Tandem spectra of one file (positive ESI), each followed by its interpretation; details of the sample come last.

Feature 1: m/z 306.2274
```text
84.0449 0.21
99.0445 0.12 C5H7O2+
101.0601 0.21 C5H9O2+
109.1016 0.17 C8H13+
119.0856 0.11 C9H11+
121.1014 0.13 C9H13+
122.0272 0.13
123.0806 0.15 C8H11O+
125.0961 0.12 C8H13O+
127.1119 0.12 C8H15O+
130.0499 0.11
139.0753 0.14 C8H11O2+
143.1066 0.23 C8H15O2+
148.0426 0.23
149.0961 0.37 C10H13O+
161.1324 0.09 C12H17+
189.1276 0.11 C13H17O+
207.1379 1.00 C13H19O2+ loss of C2H13NO3
208.1414 0.16
225.1484 0.93 C13H21O3+ loss of C2H11NO2
226.1518 0.13
243.1591 0.39 C13H23O4+ loss of C2H9NO
```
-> Composition C15H32NO5+; not identified further. (p = 0.93). tR 149 s.

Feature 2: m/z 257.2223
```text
67.0550 0.19 C5H7+
79.0548 0.07 C6H7+
81.0703 0.31 C6H9+
91.8884 0.11
93.0704 0.27 C7H9+
95.0861 0.12 C7H11+
97.0653 0.11 C6H9O+
107.0859 0.16 C8H11+
111.0807 0.13 C7H11O+
120.8565 0.07
121.1012 0.09 C9H13+
131.0856 0.08 C10H11+
135.1167 0.10 C10H15+
149.1324 0.52 C11H17+
150.1359 0.12
159.1168 0.35
177.1273 0.26
195.1379 0.50
212.1646 1.00 C12H22NO2+ loss of C2H7N
213.1687 0.09
217.0810 0.38
240.1959 0.08 C14H26NO2+ loss of NH3
```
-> Composition C14H29N2O2+; not identified further. This ion alone may not settle the call. (p = 0.91). tR 217 s.

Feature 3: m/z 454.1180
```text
64.0795 0.03
91.0547 0.17 C7H7+
91.8875 0.05
97.0288 0.10 C5H5O2+
99.0444 0.04 C5H7O2+
108.8880 0.03
115.0392 0.04
127.0392 0.06 C6H7O3+
129.0701 0.34 C10H9+
144.0656 0.22 C6H10NO3+
158.9762 0.75 C7H5Cl2+
159.9797 0.09
160.9733 0.35
162.0760 1.00 C6H12NO4+
163.0794 0.08
182.8455 0.04
246.1895 0.04
261.0181 0.04
274.2452 0.03
275.0385 0.53
276.0418 0.10
277.0355 0.26
```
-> C22H26Cl2NO5+; most likely C22H25Cl2NO5 as [M+H]+. No structure assigned. (p = 0.98). tR 217 s.
Candidates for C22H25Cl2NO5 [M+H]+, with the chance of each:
- OCC1OC(NC2CCC(c3ccc(Cl)c(Cl)c3)c3ccccc32)C(O)C(O)C1O 11%
- O=C(CNC1CCC(c2ccc(Cl)c(Cl)c2)c2ccccc21)C(O)C(O)C(O)CO (in silico) 4%
- other 85%

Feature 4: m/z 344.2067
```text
74.0971 0.18 C4H12N+
81.0706 0.13 C6H9+
93.0705 0.15 C7H9+
95.0859 0.27 C7H11+
99.0446 0.16 C5H7O2+
99.0809 0.22 C6H11O+
109.0651 0.16 C7H9O+
109.1015 0.15 C8H13+
111.0809 0.14 C7H11O+
123.0806 0.18 C8H11O+
125.0964 0.16 C8H13O+
137.0963 0.22 C9H13O+
141.0911 0.14 C8H13O2+
155.1067 0.33 C9H15O2+
181.1218 0.14 C11H17O2+
196.1333 0.19 C11H18NO2+
209.1537 0.13 C13H21O2+
275.2010 0.17
293.2119 0.14
326.1963 1.00 C17H28NO5+ loss of H2O
327.1996 0.24
344.2071 0.22 C17H30NO6+ (precursor)
```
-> Tentative composition C17H30NO6+. (p = 0.81). tR 217 s.

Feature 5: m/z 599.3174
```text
55.0551 0.10 C4H7+
57.0707 0.06 C4H9+
67.0550 0.07 C5H7+
69.0706 0.18 C5H9+
71.0862 0.06 C5H11+
81.0705 0.16 C6H9+
83.0861 0.08 C6H11+
87.0446 0.07 C4H7O2+
89.0603 0.14 C4H9O2+
93.0704 0.06 C7H9+
95.0860 0.14 C7H11+
97.1016 0.07 C7H13+
98.9846 0.18 H4O4P+
107.0859 0.07 C8H11+
109.1016 0.11 C8H13+
121.1015 0.06 C9H13+
133.0862 0.07 C6H13O3+
135.1169 0.10 C10H15+
155.0104 0.37 C3H8O5P+
265.2526 0.09 C18H33O+
339.2897 1.00 C21H39O3+
340.2935 0.29
```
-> [M+H]+ of LPI 18:1, C27H51O12P. (p = 0.93). tR 324 s.

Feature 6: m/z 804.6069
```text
57.0707 0.44 C4H9+
66.9698 0.06
71.0862 0.36 C5H11+
85.1018 0.31 C6H13+
87.0445 0.23 C4H7O2+
87.8774 0.06
89.0602 1.00 C4H9O2+
92.9332 0.07
103.0396 0.08 C4H7O3+
117.0913 0.12 C6H13O2+
133.0861 0.48 C6H13O3+
177.1121 0.14 C8H17O4+
184.0735 0.14 C9H12O4+•
198.8602 0.06
219.8918 0.07
294.2693 0.08
385.1776 0.15
471.7587 0.08
475.4594 0.07
494.9278 0.08
508.3853 0.07
674.3248 0.07
```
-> C40H86NO14+; most likely C40H82O14 as [M+NH4]+. No structure assigned. (p = 0.91). tR 367 s.
Candidates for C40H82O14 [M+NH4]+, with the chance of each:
- CCCCCCCCCCCCCCOCCOCCOCCOCCOCCOCCOCCOCCOCCOCCOCCOCCOCCO 51%
- other 49%

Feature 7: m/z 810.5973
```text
57.0707 0.06 C4H9+
76.8841 0.04
83.0862 0.04 C6H11+
86.0970 0.26 C5H12N+
97.1015 0.04
99.0822 0.04
124.9997 0.04
146.9818 0.39 C2H5NaO4P+
184.0734 1.00
204.8860 0.04
207.9987 0.04
302.2530 0.04
303.6965 0.04
324.0975 0.04
364.8407 0.04
465.4007 0.04
572.0916 0.04
589.3150 0.04
641.3169 0.04
657.6619 0.05
739.0839 0.05
782.0714 0.05
```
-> Composition C44H86NNaO8P+; not identified further. This ion alone may not settle the call. (p = 0.94). tR 415 s.

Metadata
Species: Homo sapiens
MS platform: Q Exactive
Study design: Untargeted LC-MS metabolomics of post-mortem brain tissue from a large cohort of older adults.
Material: brain tissue
Project: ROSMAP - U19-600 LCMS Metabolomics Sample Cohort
